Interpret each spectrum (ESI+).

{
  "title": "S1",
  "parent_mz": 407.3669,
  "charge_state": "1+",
  "ms2": [[69.070, 258, "C5H9+"], [81.070, 373, "C6H9+"], [83.086, 156, "C6H11+"], [95.086, 680, "C7H11+"], [107.085, 304, "C8H11+"], [109.101, 568, "C8H13+"], [119.085, 294, "C9H11+"], [121.101, 317, "C9H13+"], [123.117, 358, "C9H15+"], [133.101, 149, "C10H13+"], [135.117, 248, "C10H15+"], [137.132, 173, "C10H17+"], [145.101, 202, "C11H13+"], [147.117, 271, "C11H15+"], [149.132, 295, "C11H17+"], [159.117, 230, "C12H15+"], [161.132, 369, "C12H17+"], [163.148, 234, "C12H19+"], [173.132, 208, "C13H17+"], [175.148, 204, "C13H19+"], [177.164, 154, "C13H21+"], [187.148, 352, "C14H19+"], [189.164, 218, "C14H21+"], [201.163, 230, "C15H21+"], [203.179, 200, "C15H23+"], [217.195, 130, "C16H25+"], [229.195, 142, "C17H25+"], [407.369, 999, "C30H47+ precursor"]]
}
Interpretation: Composition C30H47+; not identified further. Retention 516 s.

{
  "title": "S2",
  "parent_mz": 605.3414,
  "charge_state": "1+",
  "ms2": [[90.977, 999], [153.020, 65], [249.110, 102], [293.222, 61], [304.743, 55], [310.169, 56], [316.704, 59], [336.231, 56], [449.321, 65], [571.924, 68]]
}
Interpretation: Not annotated. Retention 517 s.

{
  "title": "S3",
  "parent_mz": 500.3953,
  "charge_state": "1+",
  "ms2": [[55.055, 63, "C4H7+"], [57.070, 91, "C4H9+"], [79.054, 51, "C6H7+"], [81.070, 503, "C6H9+"], [83.049, 60, "C5H7O+"], [83.086, 59, "C6H11+"], [95.086, 49, "C7H11+"], [99.044, 66, "C5H7O2+"], [101.060, 243, "C5H9O2+"], [107.085, 87, "C8H11+"], [109.101, 49, "C8H13+"], [111.080, 50, "C7H11O+"], [129.054, 114, "C6H9O3+"], [139.075, 60, "C8H11O2+"], [145.101, 66, "C11H13+"], [149.096, 222, "C10H13O+"], [163.111, 246, "C11H15O+"], [165.018, 98, "C8H5O4+"], [167.107, 578, "C10H15O2+"], [173.096, 73, "C12H13O+"], [181.122, 56, "C11H17O2+"], [191.106, 302, "C12H15O2+"], [209.117, 999, "C12H17O3+"], [227.128, 197, "C12H19O4+"], [257.027, 175], [258.033, 125], [459.323, 529], [465.357, 162, "C28H49O5+"]]
}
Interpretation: Likely formula C28H50O6 ([M+NH4]+, ion C28H54NO6+). Retention 525 s.

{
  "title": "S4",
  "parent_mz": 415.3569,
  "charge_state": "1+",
  "ms2": [[69.070, 104, "C5H9+"], [71.086, 76, "C5H11+"], [81.070, 151, "C6H9+"], [93.070, 74, "C7H9+"], [95.085, 290, "C7H11+"], [105.070, 67, "C8H9+"], [107.086, 76, "C8H11+"], [109.101, 230, "C8H13+"], [111.080, 247, "C7H11O+"], [119.086, 685, "C9H11+"], [121.101, 71, "C9H13+"], [123.116, 111, "C9H15+"], [125.096, 84, "C8H13O+"], [133.101, 188, "C10H13+"], [135.116, 91, "C10H15+"], [137.096, 82, "C9H13O+"], [145.102, 86, "C11H13+"], [147.117, 203, "C11H15+"], [149.132, 90, "C11H17+"], [163.112, 106, "C11H15O+"], [171.117, 144, "C13H15+"], [173.133, 76, "C13H17+"], [175.149, 69], [273.257, 96, "C20H33+"], [289.253, 141, "C20H33O+"], [379.336, 363, "C28H43+"], [397.346, 999, "C28H45O+"], [415.356, 238, "C28H47O2+ precursor"]]
}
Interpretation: Likely formula C28H46O2 ([M+H]+, ion C28H47O2+). Likely class: Steroids and steroid derivatives. Retention 529 s.

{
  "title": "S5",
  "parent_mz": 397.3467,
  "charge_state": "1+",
  "ms2": [[69.070, 125, "C5H9+"], [81.070, 265, "C6H9+"], [83.086, 158, "C6H11+"], [93.070, 164, "C7H9+"], [95.086, 425, "C7H11+"], [97.065, 168, "C6H9O+"], [97.101, 145, "C7H13+"], [107.085, 163, "C8H11+"], [109.101, 489, "C8H13+"], [111.080, 339, "C7H11O+"], [119.086, 461, "C9H11+"], [121.101, 252, "C9H13+"], [123.117, 176, "C9H15+"], [133.101, 197, "C10H13+"], [135.117, 287, "C10H15+"], [137.097, 313, "C9H13O+"], [145.101, 120, "C11H13+"], [147.117, 363, "C11H15+"], [149.096, 160, "C10H13O+"], [149.132, 148, "C11H17+"], [161.133, 117, "C12H17+"], [171.117, 322, "C13H15+"], [173.132, 125, "C13H17+"], [205.195, 123, "C15H25+"], [273.257, 120, "C20H33+"], [289.253, 185, "C20H33O+"], [379.338, 409], [397.347, 999, "C28H45O+ precursor"]]
}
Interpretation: Composition C28H45O+; not identified further. Likely class: Steroids and steroid derivatives. Retention 529 s.

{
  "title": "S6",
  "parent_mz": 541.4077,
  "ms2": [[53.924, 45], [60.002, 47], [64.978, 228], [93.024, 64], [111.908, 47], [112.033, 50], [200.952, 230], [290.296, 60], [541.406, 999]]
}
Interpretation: No annotation. Retention 542 s.

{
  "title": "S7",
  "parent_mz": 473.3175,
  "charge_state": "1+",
  "ms2": [[57.070, 79, "C4H9+"], [64.978, 29], [200.951, 28], [249.067, 251, "C13H14O3P+"], [305.130, 486, "C17H22O3P+"], [361.192, 999, "C21H30O3P+"], [417.255, 317, "C25H38O3P+"], [473.318, 43, "C29H46O3P+ precursor"]]
}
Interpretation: Likely formula C29H45O3P ([M+H]+, ion C29H46O3P+). Likely class: Benzene and substituted derivatives. Retention 545 s.
Possible structures for C29H45O3P [M+H]+ (probability): CC(C)(C)c1ccc(OP(C)(=O)Oc2ccc(C(C)(C)C)cc2C(C)(C)C)c(C(C)(C)C)c1 0.25; bis(2,4-ditert-butylphenyl) methyl phosphite, COP(Oc1ccc(C(C)(C)C)cc1C(C)(C)C)Oc1ccc(C(C)(C)C)cc1C(C)(C)C 0.14; Cc1cc(C(C)(C)C)c(OP(O)Oc2ccc(C(C)(C)C)cc2C(C)(C)C)c(C(C)(C)C)c1 0.11; something else 0.50

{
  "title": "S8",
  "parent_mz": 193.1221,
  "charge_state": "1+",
  "ms2": [[55.055, 43, "C4H7+"], [71.049, 44, "C4H7O+"], [79.054, 30], [81.070, 56, "C6H9+"], [85.065, 34], [91.054, 54, "C7H7+"], [93.070, 59, "C7H9+"], [95.085, 54, "C7H11+"], [99.044, 201, "C5H7O2+"], [105.070, 223, "C8H9+"], [107.085, 52, "C8H11+"], [109.065, 26], [111.080, 44, "C7H11O+"], [115.894, 22], [119.085, 184, "C9H11+"], [123.044, 33], [131.086, 44, "C10H11+"], [133.065, 31], [133.101, 999, "C10H13+"], [135.081, 27], [137.096, 45, "C9H13O+"], [147.117, 256, "C11H15+"], [149.096, 37], [151.111, 49, "C10H15O+"], [157.101, 90, "C12H13+"], [165.128, 55, "C11H17O+"], [175.111, 169, "C12H15O+"], [193.122, 234, "C12H17O2+ precursor"]]
}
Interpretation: Composition C12H17O2+; not identified further. Retention 545 s.

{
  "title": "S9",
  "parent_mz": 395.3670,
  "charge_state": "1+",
  "ms2": [[57.070, 129, "C4H9+"], [67.054, 87, "C5H7+"], [69.070, 179, "C5H9+"], [71.086, 159, "C5H11+"], [81.070, 372, "C6H9+"], [83.086, 119, "C6H11+"], [85.101, 130, "C6H13+"], [93.070, 108, "C7H9+"], [95.085, 251, "C7H11+"], [97.101, 130, "C7H13+"], [105.070, 170, "C8H9+"], [107.085, 157, "C8H11+"], [109.101, 199, "C8H13+"], [111.117, 89, "C8H15+"], [119.085, 86, "C9H11+"], [121.101, 86, "C9H13+"], [131.085, 119, "C10H11+"], [133.101, 298, "C10H13+"], [135.117, 81, "C10H15+"], [145.101, 489, "C11H13+"], [147.117, 325, "C11H15+"], [149.132, 78, "C11H17+"], [157.101, 88, "C12H13+"], [159.117, 453, "C12H15+"], [161.132, 120, "C12H17+"], [173.132, 171, "C13H17+"], [213.164, 81, "C16H21+"], [395.367, 999, "C29H47+ precursor"]]
}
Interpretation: Composition C29H47+; not identified further. Likely class: Steroids and steroid derivatives. Retention 548 s.

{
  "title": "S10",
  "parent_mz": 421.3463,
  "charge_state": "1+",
  "ms2": [[81.070, 31], [95.085, 84, "C7H11+"], [107.086, 55, "C8H11+"], [109.101, 85, "C8H13+"], [119.085, 76, "C9H11+"], [121.101, 97, "C9H13+"], [123.080, 28], [123.117, 39], [133.101, 74, "C10H13+"], [135.117, 43, "C10H15+"], [145.101, 38], [147.116, 35], [149.096, 31], [157.101, 36], [159.117, 69, "C12H15+"], [161.096, 35], [163.148, 29], [173.132, 295, "C13H17+"], [174.140, 36], [175.148, 139, "C13H19+"], [177.164, 37], [189.163, 28], [191.180, 98, "C14H23+"], [199.148, 51, "C15H19+"], [201.163, 30], [213.164, 39], [217.159, 999, "C15H21O+"], [421.347, 184, "C30H45O+ precursor"]]
}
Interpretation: Composition C30H45O+; not identified further. Likely class: Prenol lipids. Retention 563 s.

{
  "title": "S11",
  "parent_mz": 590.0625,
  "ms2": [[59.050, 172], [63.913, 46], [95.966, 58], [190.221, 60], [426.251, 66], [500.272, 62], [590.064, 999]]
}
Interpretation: Unassigned. Retention 599 s.

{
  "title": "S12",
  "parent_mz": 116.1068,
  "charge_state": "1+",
  "ms2": [[64.928, 45], [74.060, 111, "C3H8NO+"], [74.097, 999, "C4H12N+"], [116.107, 977, "C6H14NO+ precursor"]]
}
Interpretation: Composition C6H14NO+; not identified further. Likely class: Carboxylic acids and derivatives. Retention 648 s.

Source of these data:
Source given for the study: environmental samples
Instrument: Q Exactive
Study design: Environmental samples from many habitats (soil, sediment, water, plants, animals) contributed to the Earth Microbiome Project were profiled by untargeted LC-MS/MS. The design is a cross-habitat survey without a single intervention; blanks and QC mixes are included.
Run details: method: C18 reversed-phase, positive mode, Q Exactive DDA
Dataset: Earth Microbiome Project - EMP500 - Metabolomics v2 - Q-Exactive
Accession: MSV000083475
